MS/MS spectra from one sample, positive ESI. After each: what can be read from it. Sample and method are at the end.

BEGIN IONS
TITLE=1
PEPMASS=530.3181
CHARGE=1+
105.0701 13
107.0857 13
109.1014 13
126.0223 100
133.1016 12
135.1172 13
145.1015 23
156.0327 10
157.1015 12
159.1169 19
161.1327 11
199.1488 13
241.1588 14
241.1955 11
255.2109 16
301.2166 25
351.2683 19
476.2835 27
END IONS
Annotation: Ion C27H48NO7S+, likely [M+H]+ of C27H47NO7S; structure open. Likely class: Steroids and steroid derivatives. RT 3.9 min.
Ranked candidates for C27H47NO7S [M+H]+: 0.15 CC(CCCC(=O)NCCS(=O)(=O)O)C1CCC2C3C(O)CC4CC(O)CCC4(C)C3CC(O)C12C (in silico) | 0.03 CCC12C(O)CC3C(C(O)CC4CC(O)CCC43C)C1CCC2C(C)CCC(=O)NCCS(=O)(=O)O | 0.82 not listed
Annotated peaks: m/z 476.2835 C27H42NO4S+ (3 H2O lost) | m/z 351.2683 C25H35O+ | m/z 301.2166 C20H29O2+ | m/z 255.2109 C19H27+ | m/z 241.1955 C18H25+ | m/z 241.1588 C17H21O+ | m/z 199.1488 C15H19+ | m/z 161.1327 C12H17+ | m/z 159.1169 C12H15+ | m/z 157.1015 C12H13+ | m/z 156.0327 C3H10NO4S+ | m/z 145.1015 C11H13+ | m/z 135.1172 C10H15+ | m/z 133.1016 C10H13+ | m/z 126.0223 C2H8NO3S+ | m/z 109.1014 C8H13+ | m/z 107.0857 C8H11+ | m/z 105.0701 C8H9+

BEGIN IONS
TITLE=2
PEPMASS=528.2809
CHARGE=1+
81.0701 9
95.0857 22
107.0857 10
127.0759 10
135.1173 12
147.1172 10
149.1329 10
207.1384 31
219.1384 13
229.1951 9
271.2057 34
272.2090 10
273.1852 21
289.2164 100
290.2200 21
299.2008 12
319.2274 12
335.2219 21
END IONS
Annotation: Ion C26H42NO10+, likely [M+NH4]+ of C26H38O10; structure open. RT 4.0 min.
Annotated peaks: m/z 335.2219 C20H31O4+ | m/z 319.2274 C20H31O3+ | m/z 299.2008 C20H27O2+ | m/z 289.2164 C19H29O2+ | m/z 273.1852 C18H25O2+ | m/z 271.2057 C19H27O+ | m/z 229.1951 C17H25+ | m/z 219.1384 C14H19O2+ | m/z 207.1384 C13H19O2+ | m/z 149.1329 C11H17+ | m/z 147.1172 C11H15+ | m/z 135.1173 C10H15+ | m/z 127.0759 C7H11O2+ | m/z 107.0857 C8H11+ | m/z 95.0857 C7H11+ | m/z 81.0701 C6H9+

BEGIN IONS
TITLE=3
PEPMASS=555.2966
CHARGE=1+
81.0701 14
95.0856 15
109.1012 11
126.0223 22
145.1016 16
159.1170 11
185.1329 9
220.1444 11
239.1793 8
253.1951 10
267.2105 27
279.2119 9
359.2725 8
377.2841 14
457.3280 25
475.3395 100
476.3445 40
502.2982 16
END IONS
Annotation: Ion C27H48NaO8S+, likely [M+Na]+ of C27H48O8S; structure open. Likely class: Steroids and steroid derivatives. RT 4.1 min.
Annotated peaks: m/z 502.2982 C26H46O7S+• | m/z 475.3395 C27H48NaO5+ (SO3 lost) | m/z 457.3280 C27H46NaO4+ (H2O4S lost) | m/z 377.2841 C22H42NaOS+ | m/z 267.2105 C20H27+ | m/z 253.1951 C19H25+ | m/z 239.1793 C18H23+ | m/z 185.1329 C14H17+ | m/z 159.1170 C12H15+ | m/z 145.1016 C11H13+ | m/z 109.1012 C8H13+ | m/z 95.0856 C7H11+ | m/z 81.0701 C6H9+

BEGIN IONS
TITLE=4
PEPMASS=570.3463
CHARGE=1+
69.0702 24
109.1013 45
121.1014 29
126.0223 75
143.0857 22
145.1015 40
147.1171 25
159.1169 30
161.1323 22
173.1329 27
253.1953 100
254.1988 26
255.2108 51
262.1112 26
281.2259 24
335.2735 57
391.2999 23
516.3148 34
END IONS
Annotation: Ion C30H52NO7S+, likely [M+H]+ of C30H51NO7S; structure open. Likely class: Steroids and steroid derivatives. RT 4.2 min.
Annotated peaks: m/z 516.3148 C30H46NO4S+ (3 H2O lost) | m/z 391.2999 C28H39O+ | m/z 281.2259 C21H29+ | m/z 262.1112 C11H20NO4S+ | m/z 255.2108 C19H27+ | m/z 253.1953 C19H25+ | m/z 173.1329 C13H17+ | m/z 161.1323 C12H17+ | m/z 159.1169 C12H15+ | m/z 147.1171 C11H15+ | m/z 145.1015 C11H13+ | m/z 143.0857 C11H11+ | m/z 126.0223 C2H8NO3S+ | m/z 121.1014 C9H13+ | m/z 109.1013 C8H13+ | m/z 69.0702 C5H9+

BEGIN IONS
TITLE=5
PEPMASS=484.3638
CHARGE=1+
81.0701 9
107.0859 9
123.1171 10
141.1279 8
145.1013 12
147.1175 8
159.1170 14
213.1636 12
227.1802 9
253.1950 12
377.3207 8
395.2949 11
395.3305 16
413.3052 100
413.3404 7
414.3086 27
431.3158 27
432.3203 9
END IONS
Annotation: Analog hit: trihydroxycholestanoic acid | CC(CCCC(C)C1CCC2C3C(O)CC4CC(O)CCC4(C)C3CC(O)C12C)C(=O)O | [M+NH4]+ | delta +15.9949 | +O. That gives C27H46O6 ([M+NH4]+). The formula is firmer than the structure. RT 4.3 min.
Annotated peaks: m/z 431.3158 C27H43O4+ (2 H2O + NH3 lost) | m/z 413.3052 C27H41O3+ (H9NO3 lost) | m/z 395.2949 C27H39O2+ (H11NO4 lost) | m/z 253.1950 C19H25+ | m/z 227.1802 C17H23+ | m/z 213.1636 C16H21+ | m/z 159.1170 C12H15+ | m/z 147.1175 C11H15+ | m/z 145.1013 C11H13+ | m/z 123.1171 C9H15+ | m/z 107.0859 C8H11+ | m/z 81.0701 C6H9+

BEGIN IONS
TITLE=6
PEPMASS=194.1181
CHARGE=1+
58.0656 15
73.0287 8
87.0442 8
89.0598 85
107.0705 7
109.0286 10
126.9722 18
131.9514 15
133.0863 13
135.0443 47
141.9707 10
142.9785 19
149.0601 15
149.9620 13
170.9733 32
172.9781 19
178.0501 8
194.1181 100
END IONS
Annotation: Ion formula C11H16NO2+; adduct and structure open. RT 9.3 min.
Annotated peaks: m/z 194.1181 precursor | m/z 149.0601 C9H9O2+ (C2H7N lost) | m/z 135.0443 C8H7O2+ (C3H9N lost) | m/z 109.0286 C6H5O2+ (C5H11N lost) | m/z 87.0442 C4H7O2+ | m/z 73.0287 C3H5O2+ | m/z 58.0656 C3H8N+

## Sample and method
Organism or sample type: Mus musculus
Mass spectrometer: Q Exactive
Preparation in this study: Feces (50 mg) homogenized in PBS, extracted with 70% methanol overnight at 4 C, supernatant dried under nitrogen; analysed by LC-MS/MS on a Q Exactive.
Run details: material: feces; treatment: mono-colonized with Prevotella stercorea
Study: Mono-Colonized GF Reporter Mice
